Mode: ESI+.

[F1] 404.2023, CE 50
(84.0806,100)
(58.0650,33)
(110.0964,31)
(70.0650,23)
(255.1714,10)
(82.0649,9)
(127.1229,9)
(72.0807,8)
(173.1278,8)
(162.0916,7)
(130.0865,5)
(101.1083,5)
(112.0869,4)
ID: Level 4: C17H29N3O8 | [M+H]+. tR 12.5 min.
Peak formulas, by exact mass: 173.1278 C8H17N2O2+; 162.0916 C10H12NO+; 130.0865 C6H12NO2+; 127.1229 C7H15N2+; 112.0869 C5H10N3+; 110.0964 C7H12N+; 84.0806 C5H10N+; 82.0649 C5H8N+; 72.0807 C4H10N+; 70.0650 C4H8N+; 58.0650 C3H8N+

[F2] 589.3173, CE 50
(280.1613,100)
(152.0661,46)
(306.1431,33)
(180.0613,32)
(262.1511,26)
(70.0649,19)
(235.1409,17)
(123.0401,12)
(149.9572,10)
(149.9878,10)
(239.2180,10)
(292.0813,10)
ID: Ion C24H42N10NaO6+, likely [2M+Na]+ of C12H21N5O3; structure open. Class: Carboxylic acids and derivatives. This ion alone may not settle the call. tR 17.0 min.
Peak formulas, by exact mass: 306.1431 C14H17N7Na+; 292.0813 C14H14NO6+; 280.1613 C9H22N5O5+; 180.0613 C4H10N3O5+; 123.0401 C2H7N2O4+; 70.0649 C4H8N+

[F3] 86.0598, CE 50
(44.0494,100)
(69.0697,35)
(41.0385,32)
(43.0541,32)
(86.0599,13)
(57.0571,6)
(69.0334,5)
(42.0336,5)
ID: [M+H]+ of 2-Pyrrolidinone (C4H7NO); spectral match. OC1=NCCC1. (Pyrrolidines). tR 19.1 min.
Peak formulas, by exact mass: 86.0599 C4H8NO+ (precursor); 69.0334 C4H5O+ loss of NH3; 44.0494 C2H6N+ loss of C2H2O; 43.0541 C3H7+ loss of HNCO; 41.0385 C3H5+ loss of CH3NO

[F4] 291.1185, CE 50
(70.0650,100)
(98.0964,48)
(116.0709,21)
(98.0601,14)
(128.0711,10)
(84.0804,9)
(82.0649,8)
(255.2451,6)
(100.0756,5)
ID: Ion C11H19N2O7+; neutral C11H18N2O7, RDBE 4; structure open. tR 14.6 min.
Peak formulas, by exact mass: 128.0711 C6H10NO2+; 116.0709 C5H10NO2+; 100.0756 C5H10NO+; 98.0964 C6H12N+; 98.0601 C5H8NO+; 84.0804 C5H10N+; 82.0649 C5H8N+; 70.0650 C4H8N+

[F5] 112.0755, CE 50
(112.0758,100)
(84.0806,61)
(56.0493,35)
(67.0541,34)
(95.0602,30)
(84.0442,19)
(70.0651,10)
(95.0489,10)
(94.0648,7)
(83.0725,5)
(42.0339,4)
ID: The ion is C6H10NO+. tR 13.3 min.
Peak formulas, by exact mass: 112.0758 C6H10NO+ (precursor); 95.0489 C6H7O+ loss of NH3; 94.0648 C6H8N+ loss of H2O; 84.0806 C5H10N+ loss of CO; 84.0442 C4H6NO+ loss of C2H4; 70.0651 C4H8N+ loss of C2H2O; 67.0541 C5H7+ loss of CH3NO; 56.0493 C3H6N+ loss of C3H4O; 42.0339 C2H4N+ loss of C4H6O

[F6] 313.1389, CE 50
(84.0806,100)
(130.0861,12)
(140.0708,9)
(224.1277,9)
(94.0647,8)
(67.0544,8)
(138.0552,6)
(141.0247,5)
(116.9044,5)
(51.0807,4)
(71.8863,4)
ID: The ion is C14H21N2O6+. Class: Carboxylic acids and derivatives. tR 14.6 min.
Peak formulas, by exact mass: 224.1277 C12H18NO3+ loss of C2H3NO3; 140.0708 C7H10NO2+; 138.0552 C7H8NO2+; 130.0861 C6H12NO2+; 94.0647 C6H8N+; 84.0806 C5H10N+; 67.0544 C5H7+

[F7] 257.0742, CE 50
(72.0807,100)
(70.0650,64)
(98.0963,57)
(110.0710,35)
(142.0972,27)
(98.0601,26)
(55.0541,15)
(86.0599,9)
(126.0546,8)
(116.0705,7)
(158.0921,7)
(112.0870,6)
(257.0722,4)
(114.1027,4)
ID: The ion is C8H14N2NaO6+. This ion alone may not settle the call. tR 12.3 min.
Peak formulas, by exact mass: 257.0722 C8H14N2NaO6+ (precursor); 126.0546 C6H8NO2+; 116.0705 C5H10NO2+; 98.0963 C6H12N+; 98.0601 C5H8NO+; 86.0599 C4H8NO+; 72.0807 C4H10N+; 70.0650 C4H8N+; 55.0541 C4H7+

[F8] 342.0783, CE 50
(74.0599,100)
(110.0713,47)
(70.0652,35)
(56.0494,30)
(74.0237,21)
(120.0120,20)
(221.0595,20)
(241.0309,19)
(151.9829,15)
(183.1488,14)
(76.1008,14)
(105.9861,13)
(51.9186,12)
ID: Ion C10H20N3O6S2+, likely [M+H]+ of C10H19N3O6S2; structure open. Class: Carboxylic acids and derivatives. tR 13.8 min.
Peak formulas, by exact mass: 241.0309 C6H13N2O4S2+; 221.0595 C7H13N2O4S+; 183.1488 C10H19N2O+; 151.9829 C3H6NO2S2+; 120.0120 C3H6NO2S+; 110.0713 C5H8N3+; 74.0599 C3H8NO+; 74.0237 C2H4NO2+; 70.0652 C4H8N+; 56.0494 C3H6N+
Ranked candidates for C10H19N3O6S2 [M+H]+: CC(O)C(N)C(=O)NC(CSSCC(N)C(=O)O)C(=O)O (in silico), p=0.20; none of these, p=0.80

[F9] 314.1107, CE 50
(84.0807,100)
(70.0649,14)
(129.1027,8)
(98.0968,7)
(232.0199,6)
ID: Ion C11H21KN3O5+, likely [M+K]+ of C11H21N3O5; structure open. Class: Carboxylic acids and derivatives. This ion alone may not settle the call. tR 16.1 min.
Peak formulas, by exact mass: 129.1027 C6H13N2O+; 98.0968 C6H12N+; 84.0807 C5H10N+; 70.0649 C4H8N+

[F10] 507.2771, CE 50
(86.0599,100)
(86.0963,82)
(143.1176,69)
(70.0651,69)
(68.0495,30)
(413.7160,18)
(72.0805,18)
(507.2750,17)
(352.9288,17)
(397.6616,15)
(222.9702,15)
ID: The ion is C20H39N6O9+. This ion alone may not settle the call. tR 13.3 min.
Peak formulas, by exact mass: 507.2750 C20H39N6O9+ (precursor); 222.9702 C3HN3O9+•; 143.1176 C7H15N2O+; 86.0963 C5H12N+; 86.0599 C4H8NO+; 72.0805 C4H10N+; 70.0651 C4H8N+; 68.0495 C4H6N+

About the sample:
Species: Escherichia coli
Mass spectrometer: Thermo Orbitrap Exploris 240
Material: culture supernatant
Time: 2 h
Strain: clinical isolate
Dose: 4x MIC
Dataset: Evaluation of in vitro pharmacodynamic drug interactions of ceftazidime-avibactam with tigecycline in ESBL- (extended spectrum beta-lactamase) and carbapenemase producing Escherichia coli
